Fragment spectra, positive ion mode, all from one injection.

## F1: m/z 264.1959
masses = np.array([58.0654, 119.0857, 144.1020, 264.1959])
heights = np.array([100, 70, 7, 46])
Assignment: The ion is C16H26NO2+. (p = 1.00). It comes off at 749 s.
Peak assignments: 264.1959 = precursor; 144.1020 = C7H14NO2+; 119.0857 = C9H11+; 58.0654 = C3H8N+

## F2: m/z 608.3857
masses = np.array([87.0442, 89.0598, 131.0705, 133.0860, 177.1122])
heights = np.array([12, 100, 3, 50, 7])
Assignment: Level 3: C26H54O14 | [M+NH4]+ | HO-PEG13-OH or isomer | OCCOCCOCCOCCOCCOCCOCCOCCOCCOCCOCCOCCOCCO. It comes off at 782 s.
Peak assignments: 177.1122 = C8H17O4+; 133.0860 = C6H13O3+; 89.0598 = C4H9O2+; 87.0442 = C4H7O2+

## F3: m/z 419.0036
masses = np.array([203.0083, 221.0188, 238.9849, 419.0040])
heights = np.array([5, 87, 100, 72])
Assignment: Sucralose, OCC1OC(OC2(CCl)OC(CCl)C(O)C2O)C(O)C(O)C1Cl or a close isomer (C12H19Cl3O8, [M+Na]+). (p = 0.96). It comes off at 719 s.
Peak assignments: 419.0040 = precursor; 238.9849 = C6H10Cl2NaO4+; 221.0188 = C6H11ClNaO5+; 203.0083 = C6H9ClNaO4+
Structure candidates for C12H19Cl3O8 [M+Na]+, most likely first: Sucralose, OCC1OC(OC2(CCl)OC(CCl)C(O)C2O)C(O)C(O)C1Cl: 0.50; not listed: 0.50

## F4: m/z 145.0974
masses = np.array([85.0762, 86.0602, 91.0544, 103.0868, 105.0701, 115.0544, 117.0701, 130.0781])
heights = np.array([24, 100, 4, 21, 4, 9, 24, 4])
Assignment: Ion C6H13N2O2+, likely [M+H]+ of C6H12N2O2; structure open. Likely class: Carboxylic acids and derivatives. (p = 0.98). It comes off at 727 s.
Peak assignments: 103.0868 = C4H11N2O+ (C2H2O lost); 86.0602 = C4H8NO+ (C2H5NO lost); 85.0762 = C4H9N2+ (C2H4O2 lost)
Structure candidates for C6H12N2O2 [M+H]+, most likely first: N,N'-Diacetylethylenediamine, CC(=O)NCCNC(C)=O: 0.34; not listed: 0.66

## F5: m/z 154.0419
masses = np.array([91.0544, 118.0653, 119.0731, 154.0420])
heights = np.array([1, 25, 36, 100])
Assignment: The ion is C8H9ClN+. (p = 0.99). It comes off at 697 s.
Peak assignments: 154.0420 = precursor; 119.0731 = C8H9N+•; 118.0653 = C8H8N+ (HCl lost); 91.0544 = C7H7+ (CH2ClN lost)
Structure candidates for C8H8ClN [M+H]+, most likely first: 5-chloro-2,3-dihydro-1H-indole, Clc1ccc2c(c1)CCN2: 0.12; 4-chloro-2,3-dihydro-1H-indole, Clc1cccc2c1CCN2: 0.08; 7-chloro-2,3-dihydro-1H-indole, Clc1cccc2c1NCC2: 0.07; 6-chloro-2,3-dihydro-1H-indole, Clc1ccc2c(c1)NCC2: 0.03; not listed: 0.70

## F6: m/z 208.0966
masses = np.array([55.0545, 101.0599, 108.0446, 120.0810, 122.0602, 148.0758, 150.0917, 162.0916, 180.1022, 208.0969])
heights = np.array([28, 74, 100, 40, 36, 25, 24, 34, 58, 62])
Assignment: The ion is C11H14NO3+. (p = 0.99). It comes off at 755 s.
Peak assignments: 208.0969 = precursor; 180.1022 = C10H14NO2+ (CO lost); 162.0916 = C10H12NO+ (CH2O2 lost); 150.0917 = C9H12NO+ (C2H2O2 lost); 148.0758 = C9H10NO+ (C2H4O2 lost); 122.0602 = C7H8NO+ (C4H6O2 lost); 120.0810 = C8H10N+ (C3H4O3 lost); 108.0446 = C6H6NO+; 101.0599 = C5H9O2+; 55.0545 = C4H7+
Structure candidates, most likely first: 5-[2-formyl-5-(hydroxymethyl)pyrrol-1-yl]pentanoic acid, O=Cc1ccc(CO)n1CCCCC(=O)O as [M+H-H2O]+ (in silico): 0.06; CC(C)C1C(=O)OCc2ccc(C=O)n21 as [M+H]+: 0.06; CC(CC(=O)O)Cn1c(C=O)ccc1CO as [M+H-H2O]+ (in silico): 0.03; not listed: 0.85

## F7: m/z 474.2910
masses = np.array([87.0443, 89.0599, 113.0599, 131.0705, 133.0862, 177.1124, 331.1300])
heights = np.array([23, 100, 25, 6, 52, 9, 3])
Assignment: Ion C20H44NO11+, likely [M+NH4]+ of C20H40O11; structure open. (p = 0.90). It comes off at 781 s.
Peak assignments: 177.1124 = C8H17O4+; 133.0862 = C6H13O3+; 131.0705 = C6H11O3+; 113.0599 = C6H9O2+; 89.0599 = C4H9O2+; 87.0443 = C4H7O2+
Structure candidates for C20H40O11 [M+NH4]+, most likely first: O=C(O)CCCOCCOCCOCCOCCOCCOCCOCCOCCO (in silico): 0.07; COC(=O)CCOCCOCCOCCOCCOCCOCCOCCOCCO: 0.06; not listed: 0.87

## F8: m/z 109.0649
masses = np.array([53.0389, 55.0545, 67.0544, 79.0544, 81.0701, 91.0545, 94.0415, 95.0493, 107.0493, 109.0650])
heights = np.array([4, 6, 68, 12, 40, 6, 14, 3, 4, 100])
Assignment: The ion is C7H9O+. (p = 1.00). It comes off at 781 s.
Peak assignments: 109.0650 = precursor; 95.0493 = C6H7O+ (CH2 lost); 94.0415 = C6H6O+•; 91.0545 = C7H7+ (H2O lost); 81.0701 = C6H9+ (CO lost); 79.0544 = C6H7+ (CH2O lost); 67.0544 = C5H7+ (C2H2O lost); 55.0545 = C4H7+ (C3H2O lost); 53.0389 = C4H5+ (C3H4O lost)

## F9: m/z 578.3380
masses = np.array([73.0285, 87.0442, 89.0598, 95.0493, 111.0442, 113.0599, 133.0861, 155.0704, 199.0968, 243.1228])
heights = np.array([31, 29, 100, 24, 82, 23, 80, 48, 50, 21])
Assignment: Ion C24H52NO14+, likely [M+NH4]+ of C24H48O14; structure open. Likely class: Organooxygen compounds. (p = 0.95). It comes off at 712 s.
Peak assignments: 243.1228 = C12H19O5+; 199.0968 = C10H15O4+; 155.0704 = C8H11O3+; 133.0861 = C6H13O3+; 113.0599 = C6H9O2+; 111.0442 = C6H7O2+; 95.0493 = C6H7O+; 89.0598 = C4H9O2+; 87.0442 = C4H7O2+; 73.0285 = C3H5O2+

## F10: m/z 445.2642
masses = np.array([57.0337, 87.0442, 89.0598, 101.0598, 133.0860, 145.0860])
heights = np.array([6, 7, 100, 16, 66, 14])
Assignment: Ion C19H41O11+, likely [M+H]+ of C19H40O11; structure open. Likely class: Glycerolipids. (p = 0.98). It comes off at 699 s.
Peak assignments: 145.0860 = C7H13O3+; 133.0860 = C6H13O3+; 101.0598 = C5H9O2+; 89.0598 = C4H9O2+; 87.0442 = C4H7O2+; 57.0337 = C3H5O+

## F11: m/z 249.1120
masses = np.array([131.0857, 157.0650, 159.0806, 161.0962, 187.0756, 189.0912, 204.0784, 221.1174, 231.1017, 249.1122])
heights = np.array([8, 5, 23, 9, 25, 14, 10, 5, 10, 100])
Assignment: The ion is C14H17O4+. (p = 1.00). It comes off at 743 s.
Peak assignments: 249.1122 = precursor; 231.1017 = C14H15O3+ (H2O lost); 221.1174 = C13H17O3+ (CO lost); 204.0784 = C12H12O3+•; 189.0912 = C12H13O2+ (C2H4O2 lost); 187.0756 = C12H11O2+ (C2H6O2 lost); 161.0962 = C11H13O+ (C3H4O3 lost); 159.0806 = C11H11O+ (C3H6O3 lost); 157.0650 = C11H9O+ (C3H8O3 lost); 131.0857 = C10H11+

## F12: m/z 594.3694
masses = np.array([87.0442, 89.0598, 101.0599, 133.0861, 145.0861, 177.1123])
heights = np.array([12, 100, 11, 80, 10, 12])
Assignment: Ion C25H56NO14+, likely [M+NH4]+ of C25H52O14; structure open. Likely class: Glycerolipids. (p = 0.97). It comes off at 750 s.
Peak assignments: 177.1123 = C8H17O4+; 145.0861 = C7H13O3+; 133.0861 = C6H13O3+; 101.0599 = C5H9O2+; 89.0598 = C4H9O2+; 87.0442 = C4H7O2+
Structure candidates for C25H52O14 [M+NH4]+, most likely first: OCCOCCOCCOCCOCCOCCOCC(O)COCCOCCOCCOCCOCCO (in silico): 0.07; OCCOCCOCCOCCOCCOCCOCCOCCOCCOCCOCCOCC(O)CO (in silico): 0.05; COC(O)COCCOCCOCCOCCOCCOCCOCCOCCOCCOCCOCCO: 0.04; OCCOCCOCCOCCOCCOCCOCCOCC(O)COCCOCCOCCOCCO (in silico): 0.03; not listed: 0.81

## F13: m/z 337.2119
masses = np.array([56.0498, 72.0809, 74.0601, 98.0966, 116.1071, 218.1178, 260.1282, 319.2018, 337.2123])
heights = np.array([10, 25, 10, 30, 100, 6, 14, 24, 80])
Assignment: [M+H]+, C18H28N2O4, CCCC(=O)Nc1ccc(OCC(O)CNC(C)C)c(C(C)=O)c1, Acebutolol [level 2]. Class: Organooxygen compounds. It comes off at 740 s.
Peak assignments: 337.2123 = precursor; 319.2018 = C18H27N2O3+ (H2O lost); 260.1282 = C15H18NO3+ (C3H11NO lost); 218.1178 = C13H16NO2+; 116.1071 = C6H14NO+; 98.0966 = C6H12N+; 74.0601 = C3H8NO+; 72.0809 = C4H10N+; 56.0498 = C3H6N+

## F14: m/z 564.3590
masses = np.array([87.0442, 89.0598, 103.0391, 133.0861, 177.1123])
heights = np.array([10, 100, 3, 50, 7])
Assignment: C24H50O13, [M+NH4]+: dodecaethylene glycol or an isomer (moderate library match). OCCOCCOCCOCCOCCOCCOCCOCCOCCOCCOCCOCCO. It comes off at 739 s.
Peak assignments: 177.1123 = C8H17O4+; 133.0861 = C6H13O3+; 89.0598 = C4H9O2+; 87.0442 = C4H7O2+

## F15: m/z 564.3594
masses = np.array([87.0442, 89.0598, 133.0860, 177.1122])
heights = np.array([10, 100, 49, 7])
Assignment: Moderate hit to dodecaethylene glycol, O(CCOCCOCCOCCOCCO)CCOCCOCCOCCOCCOCCOCCO; C24H50O13 as [M+NH4]+. The formula is firmer than the structure. Belongs to Organic oxygen compounds > Organooxygen compounds. It comes off at 768 s.
Peak assignments: 177.1122 = C8H17O4+; 133.0860 = C6H13O3+; 89.0598 = C4H9O2+; 87.0442 = C4H7O2+

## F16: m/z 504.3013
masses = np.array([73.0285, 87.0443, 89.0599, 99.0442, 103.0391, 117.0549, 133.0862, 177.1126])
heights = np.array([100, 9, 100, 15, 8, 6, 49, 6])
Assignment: Ion C21H46NO12+, likely [M+NH4]+ of C21H42O12; structure open. Likely class: Carboxylic acids and derivatives. (p = 0.93). It comes off at 772 s.
Peak assignments: 177.1126 = C8H17O4+; 133.0862 = C6H13O3+; 117.0549 = C5H9O3+; 103.0391 = C4H7O3+; 99.0442 = C5H7O2+; 89.0599 = C4H9O2+; 87.0443 = C4H7O2+; 73.0285 = C3H5O2+

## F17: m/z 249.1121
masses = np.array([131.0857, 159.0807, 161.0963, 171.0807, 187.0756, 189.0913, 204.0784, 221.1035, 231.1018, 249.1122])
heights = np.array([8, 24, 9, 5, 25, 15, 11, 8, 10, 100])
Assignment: The ion is C14H17O4+. (p = 1.00). It comes off at 716 s.
Peak assignments: 249.1122 = precursor; 231.1018 = C14H15O3+ (H2O lost); 204.0784 = C12H12O3+•; 189.0913 = C12H13O2+ (C2H4O2 lost); 187.0756 = C12H11O2+ (C2H6O2 lost); 171.0807 = C12H11O+ (C2H6O3 lost); 161.0963 = C11H13O+ (C3H4O3 lost); 159.0807 = C11H11O+ (C3H6O3 lost); 131.0857 = C10H11+

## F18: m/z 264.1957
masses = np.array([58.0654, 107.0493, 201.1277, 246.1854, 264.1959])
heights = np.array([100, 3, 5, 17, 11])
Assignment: C16H25NO2, seen as [M+H]+. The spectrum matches Desvenlafaxine, CN(C)CC(c1ccc(O)cc1)C1(O)CCCCC1 (MSI level 2). Compound class: Organic oxygen compounds > Organooxygen compounds. It comes off at 727 s.
Peak assignments: 264.1959 = precursor; 246.1854 = C16H24NO+ (H2O lost); 201.1277 = C14H17O+ (C2H9NO lost); 107.0493 = C7H7O+; 58.0654 = C3H8N+ dimethyliminium

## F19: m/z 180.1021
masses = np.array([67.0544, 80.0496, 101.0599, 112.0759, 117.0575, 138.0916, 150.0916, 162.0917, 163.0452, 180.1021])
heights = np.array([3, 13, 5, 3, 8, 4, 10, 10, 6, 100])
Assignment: The ion is C10H14NO2+. (p = 0.99). It comes off at 757 s.
Peak assignments: 180.1021 = precursor; 162.0917 = C10H12NO+ (H2O lost); 150.0916 = C9H12NO+ (CH2O lost); 138.0916 = C8H12NO+ (C2H2O lost); 117.0575 = C8H7N+•; 112.0759 = C6H10NO+ (C4H4O lost); 101.0599 = C5H9O2+ (C5H5N lost); 80.0496 = C5H6N+; 67.0544 = C5H7+

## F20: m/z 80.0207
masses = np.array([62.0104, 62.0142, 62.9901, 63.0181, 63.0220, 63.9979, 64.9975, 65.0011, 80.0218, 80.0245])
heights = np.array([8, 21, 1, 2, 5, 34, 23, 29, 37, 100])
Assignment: Not annotated. It comes off at 761 s.

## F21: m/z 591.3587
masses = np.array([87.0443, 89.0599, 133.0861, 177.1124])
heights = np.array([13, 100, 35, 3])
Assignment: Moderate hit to HO-PEG13-OH, C(COCCOCCOCCOCCOCCOCCOCCOCCOCCO)OCCOCCOCCO; C26H54O14 as [M+H]+. The formula is firmer than the structure. It comes off at 781 s.
Peak assignments: 177.1124 = C8H17O4+; 133.0861 = C6H13O3+; 89.0599 = C4H9O2+; 87.0443 = C4H7O2+

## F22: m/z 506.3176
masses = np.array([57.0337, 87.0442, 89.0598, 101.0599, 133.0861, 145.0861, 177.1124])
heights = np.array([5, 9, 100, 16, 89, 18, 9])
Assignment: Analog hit: undecaethylene glycol | OCCOCCOCCOCCOCCOCCOCCOCCOCCOCCOCCO | [M+NH4]+ | delta -14.0157 | -CH2. (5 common, 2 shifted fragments) Formula C21H44O12, [M+NH4]+. Suggests one CH2 fewer (demethylated form or lower homolog). The scaffold is a hypothesis. It comes off at 717 s.
Peak assignments: 177.1124 = C8H17O4+; 133.0861 = C6H13O3+; 89.0598 = C4H9O2+; 87.0442 = C4H7O2+

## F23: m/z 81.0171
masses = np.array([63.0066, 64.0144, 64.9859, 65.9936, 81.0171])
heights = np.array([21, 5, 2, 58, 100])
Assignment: Not annotated. It comes off at 712 s.

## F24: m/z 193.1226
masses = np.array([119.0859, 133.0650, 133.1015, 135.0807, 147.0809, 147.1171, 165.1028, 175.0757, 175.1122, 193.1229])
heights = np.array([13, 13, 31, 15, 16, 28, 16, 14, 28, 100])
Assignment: The ion is C12H17O2+. (p = 1.00). It comes off at 773 s.
Peak assignments: 193.1229 = precursor; 175.1122 = C12H15O+ (H2O lost); 147.1171 = C11H15+ (CH2O2 lost); 147.0809 = C10H11O+ (C2H6O lost); 135.0807 = C9H11O+ (C3H6O lost); 133.1015 = C10H13+ (C2H4O2 lost); 133.0650 = C9H9O+ (C3H8O lost); 119.0859 = C9H11+ (C3H6O2 lost)

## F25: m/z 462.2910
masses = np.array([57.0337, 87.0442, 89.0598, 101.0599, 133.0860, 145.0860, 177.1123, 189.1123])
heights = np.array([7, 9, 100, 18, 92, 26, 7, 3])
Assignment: Ion C19H44NO11+, likely [M+NH4]+ of C19H40O11; structure open. Likely class: Glycerolipids. (p = 0.99). It comes off at 698 s.
Peak assignments: 177.1123 = C8H17O4+; 145.0860 = C7H13O3+; 133.0860 = C6H13O3+; 101.0599 = C5H9O2+; 89.0598 = C4H9O2+; 87.0442 = C4H7O2+; 57.0337 = C3H5O+
Structure candidates for C19H40O11 [M+NH4]+, most likely first: OCCOCCOCCOCCOCC(O)COCCOCCOCCOCCO (in silico): 0.06; OCCOCCOCCOCCOCCOCC(O)COCCOCCOCCO (in silico): 0.05; not listed: 0.89

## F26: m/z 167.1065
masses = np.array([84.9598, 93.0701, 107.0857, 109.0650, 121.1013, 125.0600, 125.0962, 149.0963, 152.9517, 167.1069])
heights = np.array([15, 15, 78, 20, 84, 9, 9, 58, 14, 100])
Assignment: The ion is C10H15O2+. (p = 1.00). It comes off at 720 s.
Peak assignments: 167.1069 = precursor; 149.0963 = C10H13O+ (H2O lost); 125.0962 = C8H13O+ (C2H2O lost); 125.0600 = C7H9O2+ (C3H6 lost); 121.1013 = C9H13+ (CH2O2 lost); 109.0650 = C7H9O+ (C3H6O lost); 107.0857 = C8H11+ (C2H4O2 lost); 93.0701 = C7H9+ (C3H6O2 lost)

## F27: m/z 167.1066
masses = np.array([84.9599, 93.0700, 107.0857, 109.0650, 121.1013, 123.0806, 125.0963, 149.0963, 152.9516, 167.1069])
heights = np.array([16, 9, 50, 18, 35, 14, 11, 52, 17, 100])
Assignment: The ion is C10H15O2+. (p = 1.00). It comes off at 749 s.
Peak assignments: 167.1069 = precursor; 149.0963 = C10H13O+ (H2O lost); 125.0963 = C8H13O+ (C2H2O lost); 123.0806 = C8H11O+ (C2H4O lost); 121.1013 = C9H13+ (CH2O2 lost); 109.0650 = C7H9O+ (C3H6O lost); 107.0857 = C8H11+ (C2H4O2 lost); 93.0700 = C7H9+ (C3H6O2 lost)

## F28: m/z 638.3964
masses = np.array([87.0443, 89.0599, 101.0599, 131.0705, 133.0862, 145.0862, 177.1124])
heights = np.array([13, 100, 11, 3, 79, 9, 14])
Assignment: Ion C27H60NO15+, likely [M+NH4]+ of C27H56O15; structure open. Likely class: Glycerolipids. (p = 0.96). It comes off at 765 s.
Peak assignments: 177.1124 = C8H17O4+; 145.0862 = C7H13O3+; 133.0862 = C6H13O3+; 101.0599 = C5H9O2+; 89.0599 = C4H9O2+; 87.0443 = C4H7O2+
Structure candidates for C27H56O15 [M+NH4]+, most likely first: OCCOCCOCCOCCOCCOCCOCCOCCOCCOCCOCCOCOCCOCCO: 0.11; OCCOCCOCCOCCOCCOCCOCC(O)COCCOCCOCCOCCOCCOCCO (in silico): 0.10; not listed: 0.79

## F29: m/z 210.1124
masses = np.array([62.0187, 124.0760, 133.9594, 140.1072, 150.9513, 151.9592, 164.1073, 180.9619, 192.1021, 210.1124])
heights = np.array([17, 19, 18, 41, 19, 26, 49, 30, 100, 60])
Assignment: The ion is C11H16NO3+. (p = 0.99). It comes off at 750 s.
Peak assignments: 210.1124 = precursor; 192.1021 = C11H14NO2+ (H2O lost); 164.1073 = C10H14NO+ (CH2O2 lost); 140.1072 = C8H14NO+ (C3H2O2 lost); 124.0760 = C7H10NO+ (C4H6O2 lost)

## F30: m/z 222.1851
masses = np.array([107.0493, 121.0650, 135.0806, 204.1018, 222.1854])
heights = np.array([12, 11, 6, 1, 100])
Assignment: The ion is C14H24NO+. Likely class: Benzene and substituted derivatives. (p = 1.00). It comes off at 771 s.
Peak assignments: 222.1854 = precursor; 135.0806 = C9H11O+ (C5H13N lost); 121.0650 = C8H9O+; 107.0493 = C7H7O+

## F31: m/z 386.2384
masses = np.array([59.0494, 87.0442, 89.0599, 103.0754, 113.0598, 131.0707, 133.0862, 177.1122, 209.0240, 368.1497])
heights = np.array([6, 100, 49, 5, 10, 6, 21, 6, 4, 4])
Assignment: Ion C16H36NO9+, likely [M+NH4]+ of C16H32O9; structure open. (p = 0.96). It comes off at 751 s.
Peak assignments: 177.1122 = C8H17O4+; 133.0862 = C6H13O3+; 131.0707 = C6H11O3+; 113.0598 = C6H9O2+; 103.0754 = C5H11O2+; 89.0599 = C4H9O2+; 87.0442 = C4H7O2+; 59.0494 = C3H7O+
Structure candidates for C16H32O9 [M+NH4]+, most likely first: CC(=O)OCCOCCOCCOCCOCCOCCOCCO (in silico): 0.07; COC(=O)CCOCCOCCOCCOCCOCCOCCO: 0.03; not listed: 0.90

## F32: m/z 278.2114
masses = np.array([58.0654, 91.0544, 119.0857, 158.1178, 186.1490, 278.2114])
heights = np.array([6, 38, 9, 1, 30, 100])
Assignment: Ion C17H28NO2+, likely [M]+ of C17H28NO2; structure open. Likely class: Benzene and substituted derivatives. (p = 0.90). It comes off at 744 s.
Peak assignments: 278.2114 = precursor; 186.1490 = C10H20NO2+ (C7H8 lost); 119.0857 = C9H11+; 91.0544 = C7H7+; 58.0654 = C3H8N+
Structure candidates for C17H28NO2 [M]+, most likely first: C[N+](C)(CCCCCCCC(=O)O)Cc1ccccc1 (in silico): 0.24; not listed: 0.76

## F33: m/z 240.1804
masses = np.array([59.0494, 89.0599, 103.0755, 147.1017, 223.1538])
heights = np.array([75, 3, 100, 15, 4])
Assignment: Tetraglyme, COCCOCCOCCOCCOC; C10H22O5, [M+NH4]+. No standard was run. Likely class: Organooxygen compounds. (p = 0.99). It comes off at 711 s.
Peak assignments: 147.1017 = C7H15O3+ (C3H11NO2 lost); 103.0755 = C5H11O2+; 59.0494 = C3H7O+
Structure candidates for C10H22O5 [M+NH4]+, most likely first: Tetraglyme, COCCOCCOCCOCCOC: 0.99; not listed: 0.01

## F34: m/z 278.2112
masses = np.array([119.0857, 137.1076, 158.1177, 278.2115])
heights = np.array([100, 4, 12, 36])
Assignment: The ion is C17H28NO2+. (p = 1.00). It comes off at 778 s.
Peak assignments: 278.2115 = precursor; 158.1177 = C8H16NO2+; 119.0857 = C9H11+
Structure candidates for C17H28NO2 [M]+, most likely first: CCc1ccc(C[N+](C)(C)CCCCCC(=O)O)cc1 (in silico): 0.15; not listed: 0.85

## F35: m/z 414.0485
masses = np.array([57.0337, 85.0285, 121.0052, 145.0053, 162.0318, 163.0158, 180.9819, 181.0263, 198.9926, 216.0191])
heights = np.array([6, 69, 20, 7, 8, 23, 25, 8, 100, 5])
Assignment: Level 2: Sucralose | C12H19Cl3O8 | [M+NH4]+ | OCC1OC(OC2(CCl)OC(CCl)C(O)C2O)C(O)C(O)C1Cl Stereochemistry is not determined. It comes off at 718 s.
Peak assignments: 198.9926 = C6H9Cl2O3+; 180.9819 = C6H7Cl2O2+; 163.0158 = C6H8ClO3+; 162.0318 = C6H9ClNO2+; 145.0053 = C6H6ClO2+; 121.0052 = C4H6ClO2+; 85.0285 = C4H5O2+

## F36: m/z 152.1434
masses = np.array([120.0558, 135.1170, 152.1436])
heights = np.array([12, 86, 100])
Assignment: The ion is C10H18N+. Likely class: Organonitrogen compounds. (p = 1.00). It comes off at 724 s.
Peak assignments: 152.1436 = precursor; 135.1170 = C10H15+ (NH3 lost)

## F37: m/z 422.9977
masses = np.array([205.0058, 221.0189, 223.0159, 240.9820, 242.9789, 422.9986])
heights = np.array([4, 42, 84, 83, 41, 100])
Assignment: No confident match or formula. It comes off at 721 s.

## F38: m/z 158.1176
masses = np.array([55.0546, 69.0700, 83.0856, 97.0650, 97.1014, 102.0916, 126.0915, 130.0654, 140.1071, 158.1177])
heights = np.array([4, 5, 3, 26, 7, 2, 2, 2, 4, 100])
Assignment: Ion C8H16NO2+, likely [M+H]+ of C8H15NO2; structure open. (p = 0.71). It comes off at 724 s.
Peak assignments: 158.1177 = precursor; 140.1071 = C8H14NO+ (H2O lost); 126.0915 = C7H12NO+ (CH4O lost); 102.0916 = C5H12NO+ (C3H4O lost); 97.1014 = C7H13+ (CH3NO2 lost); 97.0650 = C6H9O+ (C2H7NO lost); 83.0856 = C6H11+ (C2H5NO2 lost); 69.0700 = C5H9+ (C3H7NO2 lost); 55.0546 = C4H7+

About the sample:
MS platform: Q Exactive HF
Extract: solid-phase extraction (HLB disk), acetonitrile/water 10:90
Material: river surface water
Method: LC-HRMS Q Exactive HF, positive mode
Setting: river, Luxembourg monitoring
Data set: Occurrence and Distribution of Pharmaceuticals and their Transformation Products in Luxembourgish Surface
